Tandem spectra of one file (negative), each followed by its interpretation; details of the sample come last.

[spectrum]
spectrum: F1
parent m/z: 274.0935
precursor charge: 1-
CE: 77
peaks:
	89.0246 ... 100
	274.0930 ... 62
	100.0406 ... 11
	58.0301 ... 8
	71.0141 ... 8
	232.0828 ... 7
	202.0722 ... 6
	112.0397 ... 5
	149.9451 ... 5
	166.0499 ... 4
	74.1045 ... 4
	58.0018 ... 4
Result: C11H16NO7-; most likely C11H17NO7 as [M-H]-. No structure assigned. (p = 0.97). Retention time: 329 s.
Peak formulas, by exact mass: 58.0301 = C2H4NO-; 71.0141 = C3H3O2-; 89.0246 = C3H5O3-; 100.0406 = C4H6NO2-; 112.0397 = C5H6NO2-; 202.0722 = C8H12NO5- loss of C3H4O2; 232.0828 = C9H14NO6- loss of C2H2O; 274.0930 = precursor
Chance of each structure for C11H17NO7 [M-H]-: CC(O)=NC1C2OCC(O2)C(O)C1OC(C)C(=O)O: 43%; CC(=O)NC1C2COC(O2)C(O)C1OC(C)C(=O)O: 6%; other: 51%

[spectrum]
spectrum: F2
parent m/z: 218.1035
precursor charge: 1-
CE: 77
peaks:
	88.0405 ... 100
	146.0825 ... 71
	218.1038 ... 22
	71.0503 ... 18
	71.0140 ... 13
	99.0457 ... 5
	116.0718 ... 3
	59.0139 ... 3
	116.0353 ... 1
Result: [M-H]-, C9H17NO5, CC(C)(CO)C(O)C(=O)NCCC(=O)O, pantothenic acid [level 2]. (Organooxygen compounds). Retention time: 379 s.
Peak formulas, by exact mass: 59.0139 = C2H3O2- acetate or sugar cross-ring ion; 71.0140 = C3H3O2-; 71.0503 = C4H7O- (*C(C)(C)CO); 88.0405 = C3H6NO2-; 99.0457 = C5H7O2-; 116.0353 = C4H6NO3- (*C(=O)NCCC(=O)O); 116.0718 = C5H10NO2-; 146.0825 = C6H12NO3- (*NC(=O)C(O)C(C)(C)CO); 218.1038 = precursor

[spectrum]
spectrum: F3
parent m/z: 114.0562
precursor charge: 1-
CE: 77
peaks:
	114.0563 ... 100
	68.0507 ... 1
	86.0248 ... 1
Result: Composition C5H8NO2-; not identified further. Likely class: Carboxylic acids and derivatives. (p = 1.00). Retention time: 434 s.
Peak formulas, by exact mass: 68.0507 = C4H6N- loss of CH2O2; 86.0248 = C3H4NO2- loss of C2H4; 114.0563 = precursor

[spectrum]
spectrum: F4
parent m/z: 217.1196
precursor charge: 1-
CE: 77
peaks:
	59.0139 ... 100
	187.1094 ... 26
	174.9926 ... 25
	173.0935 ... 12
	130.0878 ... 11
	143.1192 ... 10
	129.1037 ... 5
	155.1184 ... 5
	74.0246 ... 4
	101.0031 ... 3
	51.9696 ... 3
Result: Composition C9H17N2O4-; not identified further. (p = 0.99). Retention time: 361 s.
Peak formulas, by exact mass: 59.0139 = C2H3O2-; 129.1037 = C6H13N2O- loss of C3H4O3; 130.0878 = C6H12NO2- loss of C3H5NO2; 143.1192 = C7H15N2O- loss of C2H2O3; 155.1184 = C8H15N2O- loss of CH2O3; 173.0935 = C7H13N2O3- loss of C2H4O; 187.1094 = C8H15N2O3- loss of CH2O

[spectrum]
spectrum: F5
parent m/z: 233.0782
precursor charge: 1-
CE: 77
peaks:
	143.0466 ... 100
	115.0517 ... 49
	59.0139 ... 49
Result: Composition C8H13N2O6-; not identified further. (p = 0.98). Retention time: 351 s.
Peak formulas, by exact mass: 59.0139 = C2H3O2-; 115.0517 = C4H7N2O2-; 143.0466 = C5H7N2O3- loss of C3H6O3

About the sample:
Species: Escherichia coli
Instrument: Thermo Orbitrap Exploris 240
Strain: clinical isolate
Material: bacterial cell pellet
Time: 0 h
Dose: 4x MIC
Data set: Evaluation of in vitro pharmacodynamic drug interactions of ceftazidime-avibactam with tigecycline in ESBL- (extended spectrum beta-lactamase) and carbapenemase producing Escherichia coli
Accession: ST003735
